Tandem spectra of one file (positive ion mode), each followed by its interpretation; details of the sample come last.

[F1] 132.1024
59.050 16 C3H7O+ (C3H7NO lost)
60.053 13
62.060 11 C2H8NO+ (C4H6O lost)
86.097 45 C5H12N+ (CH2O2 lost)
88.076 13 C4H10NO+ (C2H4O lost)
90.055 13 C3H8NO2+ (C3H6 lost)
100.076 100 C5H10NO+ (CH4O lost)
104.020 22
114.092 21 C6H12NO+ (H2O lost)
132.102 58 C6H14NO2+ (precursor)
Which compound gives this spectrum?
C6H14NO2+; most likely C6H13NO2 as [M+H]+. No structure assigned. Observed at 5.3 min.
Structure candidates for C6H13NO2 [M+H]+, most likely first: 0.13 Leucine, CC(C)CC(N)C(=O)O; 0.05 NAE 4:0, CCCC(=O)NCCO; 0.03 N-(2-hydroxyethyl)-2-methylpropanamide, CC(C)C(=O)NCCO; 0.79 other

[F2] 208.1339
58.066 11 C3H8N+
96.045 48 C5H6NO+
124.040 23 C6H6NO2+ (C6H12 lost)
125.024 48
134.061 24 C8H8NO+ (C4H10O lost)
149.060 100 C9H9O2+ (C3H9N lost)
151.076 20 C9H11O2+ (C3H7N lost)
164.006 17
190.051 27
208.134 57 C12H18NO2+ (precursor)
Identity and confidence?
Ion formula C12H18NO2+; adduct and structure open. Observed at 5.3 min.

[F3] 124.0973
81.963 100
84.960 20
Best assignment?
Not annotated. Observed at 5.3 min.

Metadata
Acquired on: Q Exactive
Study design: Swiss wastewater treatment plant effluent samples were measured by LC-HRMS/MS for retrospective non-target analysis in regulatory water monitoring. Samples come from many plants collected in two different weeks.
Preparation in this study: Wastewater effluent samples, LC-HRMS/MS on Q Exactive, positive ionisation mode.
Material: wastewater effluent
Method: positive mode LC-MS/MS Q Exactive
Title: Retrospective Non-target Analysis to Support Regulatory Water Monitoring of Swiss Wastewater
